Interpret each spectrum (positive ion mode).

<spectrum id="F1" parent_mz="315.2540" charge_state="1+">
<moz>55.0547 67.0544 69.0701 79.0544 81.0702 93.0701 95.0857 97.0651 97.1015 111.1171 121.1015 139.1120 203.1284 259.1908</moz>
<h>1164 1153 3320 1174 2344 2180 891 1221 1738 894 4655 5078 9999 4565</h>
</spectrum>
[M+H]+ of Dibutyl sebacate (C18H34O4); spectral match. CCCCOC(=O)CCCCCCCCC(=O)OCCCC. Class: Fatty Acyls. tR 112 s.
Annotated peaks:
- 259.1908: C14H27O4+ from *OC(=O)CCCCCCCCC(=O)OCCCC
- 203.1284: C10H19O4+ loss of C8H16
- 139.1120: C9H15O+ loss of C9H20O3
- 121.1015: C9H13+ loss of C9H22O4
- 111.1171: C8H15+
- 97.1015: C7H13+
- 97.0651: C6H9O+
- 95.0857: C7H11+
- 93.0701: C7H9+
- 81.0702: C6H9+
- 79.0544: C6H7+
- 69.0701: C5H9+
- 67.0544: C5H7+
- 55.0547: C4H7+

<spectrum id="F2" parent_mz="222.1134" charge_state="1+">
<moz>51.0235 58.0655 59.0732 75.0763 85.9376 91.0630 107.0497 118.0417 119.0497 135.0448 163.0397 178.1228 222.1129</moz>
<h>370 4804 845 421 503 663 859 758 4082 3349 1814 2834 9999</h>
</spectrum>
Composition C12H16NO3+; not identified further. tR 112 s.
Annotated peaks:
- 222.1129: C12H16NO3+ precursor
- 178.1228: C11H16NO+ loss of CO2
- 163.0397: C9H7O3+ loss of C3H9N
- 135.0448: C8H7O2+ loss of C4H9NO
- 119.0497: C8H7O+ loss of C4H9NO2
- 118.0417: C8H6O+•
- 107.0497: C7H7O+ loss of C5H9NO2
- 58.0655: C3H8N+ loss of C9H8O3
- 51.0235: C4H3+ loss of C8H13NO3

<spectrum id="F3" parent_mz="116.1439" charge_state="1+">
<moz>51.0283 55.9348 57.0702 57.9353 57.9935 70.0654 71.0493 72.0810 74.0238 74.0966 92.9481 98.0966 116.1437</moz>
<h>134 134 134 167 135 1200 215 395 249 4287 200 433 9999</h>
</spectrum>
Ion C7H18N+, likely [M+H]+ of C7H17N; structure open. Likely class: Organonitrogen compounds. tR 114 s.
Possible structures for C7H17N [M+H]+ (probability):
- N,N-diethylpropan-2-amine, CCN(CC)C(C)C, p=0.10
- CCCN(CC)CC, p=0.06
- not listed, p=0.84
Annotated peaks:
- 116.1437: C7H18N+ precursor
- 74.0966: C4H12N+ loss of C3H6
- 72.0810: C4H10N+ loss of C3H8

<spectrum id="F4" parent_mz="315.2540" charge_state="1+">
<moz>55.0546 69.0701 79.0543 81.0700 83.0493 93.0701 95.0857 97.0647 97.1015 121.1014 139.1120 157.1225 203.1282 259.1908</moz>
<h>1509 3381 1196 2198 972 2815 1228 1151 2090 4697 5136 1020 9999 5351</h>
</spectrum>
[M+H]+ of Dibutyl sebacate (C18H34O4); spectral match. C(CCCCCCC(=O)OCCCC)CC(=O)OCCCC. (Fatty Acyls). tR 116 s.
Annotated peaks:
- 259.1908: C14H27O4+ from *OC(=O)CCCCCCCCC(=O)OCCCC
- 203.1282: C10H19O4+ loss of C8H16
- 157.1225: C9H17O2+ from *CCCCC(=O)OCCCC
- 139.1120: C9H15O+ loss of C9H20O3
- 121.1014: C9H13+ loss of C9H22O4
- 97.1015: C7H13+
- 97.0647: C6H9O+
- 95.0857: C7H11+
- 93.0701: C7H9+
- 83.0493: C5H7O+
- 81.0700: C6H9+
- 79.0543: C6H7+
- 69.0701: C5H9+
- 55.0546: C4H7+

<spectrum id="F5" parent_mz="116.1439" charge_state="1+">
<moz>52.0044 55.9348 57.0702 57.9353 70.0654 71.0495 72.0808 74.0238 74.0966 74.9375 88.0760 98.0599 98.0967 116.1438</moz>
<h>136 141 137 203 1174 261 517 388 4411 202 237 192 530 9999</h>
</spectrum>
Ion C7H18N+, likely [M+H]+ of C7H17N; structure open. Likely class: Organonitrogen compounds. tR 118 s.
Possible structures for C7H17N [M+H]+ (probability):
- N,N-diethylpropan-2-amine, CCN(CC)C(C)C, p=0.09
- N-methyl-N-propan-2-ylpropan-2-amine, CC(C)N(C)C(C)C, p=0.08
- CCCN(CC)CC, p=0.06
- methanidyl(dipropyl)azanium, [CH2-][NH+](CCC)CCC, p=0.04
- not listed, p=0.73
Annotated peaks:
- 116.1438: C7H18N+ precursor
- 74.0966: C4H12N+ loss of C3H6
- 72.0808: C4H10N+ loss of C3H8

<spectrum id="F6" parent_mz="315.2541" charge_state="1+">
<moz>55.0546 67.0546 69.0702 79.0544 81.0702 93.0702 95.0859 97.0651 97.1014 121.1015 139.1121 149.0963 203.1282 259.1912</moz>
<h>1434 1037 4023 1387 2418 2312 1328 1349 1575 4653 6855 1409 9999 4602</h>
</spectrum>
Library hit: Dibutyl sebacate; C18H34O4; [M+H]+; CCCCOC(=O)CCCCCCCCC(=O)OCCCC. Compound class: Fatty Acyls. tR 119 s.
Annotated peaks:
- 259.1912: C14H27O4+ from *OC(=O)CCCCCCCCC(=O)OCCCC
- 203.1282: C10H19O4+ loss of C8H16
- 149.0963: C10H13O+ loss of C8H22O3
- 139.1121: C9H15O+ loss of C9H20O3
- 121.1015: C9H13+ loss of C9H22O4
- 97.1014: C7H13+
- 97.0651: C6H9O+
- 95.0859: C7H11+
- 93.0702: C7H9+
- 81.0702: C6H9+
- 79.0544: C6H7+
- 69.0702: C5H9+
- 67.0546: C5H7+
- 55.0546: C4H7+

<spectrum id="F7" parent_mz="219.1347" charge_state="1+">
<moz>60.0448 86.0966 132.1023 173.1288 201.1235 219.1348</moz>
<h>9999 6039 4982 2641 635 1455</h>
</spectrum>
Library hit: Serylleucine; C9H18N2O4; [M+H]+; CC(C)CC(NC(=O)C(N)CO)C(=O)O. Regioisomers cannot be ruled out by MS2. Compound class: Organic acids and derivatives > Carboxylic acids and derivatives. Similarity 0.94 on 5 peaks. tR 120 s.
Annotated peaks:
- 219.1348: C9H19N2O4+ precursor
- 201.1235: C9H17N2O3+ loss of H2O
- 173.1288: C8H17N2O2+ loss of CH2O2
- 132.1023: C6H14NO2+ loss of C3H5NO2
- 86.0966: C5H12N+ loss of C4H7NO4
- 60.0448: C2H6NO+ loss of C7H13NO3

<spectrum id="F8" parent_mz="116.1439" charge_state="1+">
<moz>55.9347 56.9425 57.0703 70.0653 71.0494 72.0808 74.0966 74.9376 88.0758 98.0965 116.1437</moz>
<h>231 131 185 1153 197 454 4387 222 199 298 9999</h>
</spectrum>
Ion C7H18N+, likely [M+H]+ of C7H17N; structure open. Likely class: Organonitrogen compounds. tR 122 s.
Possible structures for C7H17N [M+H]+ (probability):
- N,N-diethylpropan-2-amine, CCN(CC)C(C)C, p=0.09
- N-methyl-N-propan-2-ylpropan-2-amine, CC(C)N(C)C(C)C, p=0.08
- CCCN(CC)CC, p=0.06
- methanidyl(dipropyl)azanium, [CH2-][NH+](CCC)CCC, p=0.04
- not listed, p=0.73
Annotated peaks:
- 116.1437: C7H18N+ precursor
- 74.0966: C4H12N+ loss of C3H6
- 72.0808: C4H10N+ loss of C3H8
- 57.0703: C4H9+ loss of C3H9N

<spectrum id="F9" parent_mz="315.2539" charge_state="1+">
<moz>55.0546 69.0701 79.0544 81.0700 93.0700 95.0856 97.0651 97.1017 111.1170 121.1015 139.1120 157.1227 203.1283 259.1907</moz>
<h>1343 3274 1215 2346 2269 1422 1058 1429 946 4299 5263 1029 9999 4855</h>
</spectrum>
C18H34O4, seen as [M+H]+. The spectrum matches Dibutyl sebacate, CCCCOC(=O)CCCCCCCCC(=O)OCCCC (MSI level 2). Class: Lipids and lipid-like molecules / Fatty Acyls. tR 123 s.
Annotated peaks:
- 259.1907: C14H27O4+ from *OC(=O)CCCCCCCCC(=O)OCCCC
- 203.1283: C10H19O4+ loss of C8H16
- 157.1227: C9H17O2+ from *CCCCC(=O)OCCCC
- 139.1120: C9H15O+ loss of C9H20O3
- 121.1015: C9H13+ loss of C9H22O4
- 111.1170: C8H15+
- 97.1017: C7H13+
- 97.0651: C6H9O+
- 95.0856: C7H11+
- 93.0700: C7H9+
- 81.0700: C6H9+
- 79.0544: C6H7+
- 69.0701: C5H9+
- 55.0546: C4H7+

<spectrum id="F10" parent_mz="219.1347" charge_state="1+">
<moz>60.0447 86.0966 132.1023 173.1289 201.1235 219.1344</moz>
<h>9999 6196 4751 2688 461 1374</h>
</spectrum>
Neutral formula C9H18N2O4 ([M+H]+); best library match Serylleucine, SMILES CC(C)CC(NC(=O)C(N)CO)C(=O)O. A positional isomer or stereoisomer could give the same spectrum. Class: Organic acids and derivatives > Carboxylic acids and derivatives. tR 123 s.
Annotated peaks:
- 219.1344: C9H19N2O4+ precursor
- 201.1235: C9H17N2O3+ loss of H2O
- 173.1289: C8H17N2O2+ loss of CH2O2
- 132.1023: C6H14NO2+ loss of C3H5NO2
- 86.0966: C5H12N+ loss of C4H7NO4
- 60.0447: C2H6NO+ loss of C7H13NO3

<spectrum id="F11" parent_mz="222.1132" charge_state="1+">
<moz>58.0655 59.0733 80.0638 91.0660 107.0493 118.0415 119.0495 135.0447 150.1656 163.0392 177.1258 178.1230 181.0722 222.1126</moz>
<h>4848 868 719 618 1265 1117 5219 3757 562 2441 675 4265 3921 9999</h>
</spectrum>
Composition C12H16NO3+; not identified further. tR 124 s.
Annotated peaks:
- 222.1126: C12H16NO3+ precursor
- 178.1230: C11H16NO+ loss of CO2
- 163.0392: C9H7O3+ loss of C3H9N
- 135.0447: C8H7O2+ loss of C4H9NO
- 119.0495: C8H7O+ loss of C4H9NO2
- 118.0415: C8H6O+•
- 107.0493: C7H7O+ loss of C5H9NO2
- 58.0655: C3H8N+ loss of C9H8O3

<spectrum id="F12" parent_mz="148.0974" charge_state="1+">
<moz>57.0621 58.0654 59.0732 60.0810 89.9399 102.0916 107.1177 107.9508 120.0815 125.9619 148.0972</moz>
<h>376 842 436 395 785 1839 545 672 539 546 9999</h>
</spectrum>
Composition C6H14NO3+; not identified further. tR 126 s.
Annotated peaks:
- 148.0972: C6H14NO3+ precursor
- 102.0916: C5H12NO+ loss of CH2O2
- 60.0810: C3H10N+ loss of C3H4O3
- 58.0654: C3H8N+ loss of C3H6O3

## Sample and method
Sample origin: Homo sapiens
Instrument: Q Exactive
This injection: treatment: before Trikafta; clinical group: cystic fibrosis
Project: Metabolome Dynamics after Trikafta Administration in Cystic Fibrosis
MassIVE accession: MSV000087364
